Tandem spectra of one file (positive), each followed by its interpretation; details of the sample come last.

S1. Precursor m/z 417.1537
m=79.0549 i=580 <C6H7+>
m=81.0704 i=750 <C6H9+>
m=83.0861 i=2333 <C6H11+>
m=93.0704 i=859 <C7H9+>
m=95.0495 i=681 <C6H7O+>
m=95.0860 i=760 <C7H11+>
m=97.1016 i=1820 <C7H13+>
m=99.0445 i=1986 <C5H7O2+>
m=107.0858 i=1077 <C8H11+>
m=109.0650 i=609 <C7H9O+>
m=111.0808 i=1833 <C7H11O+>
m=123.0806 i=735 <C8H11O+>
m=125.0962 i=3171 <C8H13O+>
m=135.0805 i=655 <C9H11O+>
m=153.0909 i=591 <C9H13O2+>
m=157.0860 i=1030 <C8H13O3+>
m=163.0752 i=583 <C10H11O2+>
m=167.0702 i=10000 <C9H11O3+>
m=168.0737 i=1033
m=171.1017 i=595 <C9H15O3+>
m=173.0597 i=1931 <C11H9O2+>
m=175.0966 i=2449 <C8H15O4+>
m=181.0495 i=5371 <C9H9O4+>
m=189.1120 i=3118 <C9H17O4+>
m=191.0702 i=2769 <C11H11O3+>
m=205.0858 i=651 <C12H13O3+>
m=213.1120 i=3289 <C11H17O4+>
m=227.1277 i=3613 <C12H19O4+ loss of C10H6O4>
m=231.1224 i=2959 <C11H19O5+ loss of C11H6O3>
m=233.0807 i=882 <C13H13O4+ loss of C9H12O4>
m=245.1381 i=3247
m=286.1297 i=2476
m=383.2054 i=1412
m=387.1432 i=883 <C21H23O7+ loss of CH2O>
m=401.2166 i=2405
m=417.1538 i=1783 <C22H25O8+ precursor>
Annotation: Composition C22H25O8+; not identified further. Retention time: 3.8 min.
Structure candidates, most likely first: Ciwujiatone, COc1cc(C(=O)C2COC(c3cc(OC)c(O)c(OC)c3)C2CO)cc(OC)c1O as [M+H-H2O]+, p=16%; COc1cc(C2OCC3C(c4cc(OC)c5c(c4)OCO5)OCC23)cc(OC)c1O as [M+H]+, p=4%; other, p=80%

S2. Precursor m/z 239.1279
m=95.0496 i=347
m=105.0338 i=10000 <C7H5O+ loss of C6H14O3>
m=106.0371 i=948
m=163.0753 i=8892 <C10H11O2+ loss of C3H8O2>
m=164.0786 i=1289
Annotation: C13H19O4+; most likely C13H18O4 as [M+H]+. No structure assigned. Retention time: 3.6 min.

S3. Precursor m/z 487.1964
m=85.0290 i=3538 <C4H5O2+>
m=89.0602 i=452 <C4H9O2+>
m=95.0497 i=413 <C6H7O+>
m=97.0289 i=836 <C5H5O2+>
m=99.0445 i=602 <C5H7O2+>
m=105.0702 i=355
m=107.0495 i=2198 <C7H7O+>
m=107.0859 i=520 <C8H11+>
m=109.0287 i=358
m=109.0651 i=443 <C7H9O+>
m=121.0650 i=384
m=123.0807 i=409 <C8H11O+>
m=125.0963 i=586 <C8H13O+>
m=127.0391 i=1492 <C6H7O3+>
m=133.0648 i=2335 <C9H9O+>
m=133.0860 i=358
m=137.0598 i=344
m=145.0495 i=2583 <C6H9O4+>
m=147.0456 i=359
m=147.0804 i=862 <C10H11O+>
m=149.0961 i=399
m=153.0546 i=1248 <C8H9O3+>
m=153.0931 i=364
m=161.0961 i=428 <C11H13O+>
m=163.0622 i=546
m=177.0547 i=1868 <C10H9O3+>
m=178.0622 i=1400 <C10H10O3+•>
m=179.0703 i=759 <C10H11O3+>
m=185.0958 i=721 <C13H13O+>
m=191.0702 i=1157 <C11H11O3+>
m=193.0861 i=352
m=219.1014 i=447 <C13H15O3+>
m=245.0812 i=354
m=271.0963 i=448 <C16H15O4+>
m=325.1432 i=10000 <C20H21O4+ loss of C6H10O5>
m=326.1466 i=2822
Annotation: The ion is best explained as C26H31O9+. Retention time: 3.7 min.

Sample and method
Source given for the study: environmental samples
Mass spectrometer: Q-Exactive
Preparation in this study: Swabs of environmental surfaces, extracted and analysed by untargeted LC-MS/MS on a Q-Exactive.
Material: environmental swab
Setting: human habitat
Title: MS Human Habitat Group 2
Tags: Human habitat, metabolomics, meta-metabolomics
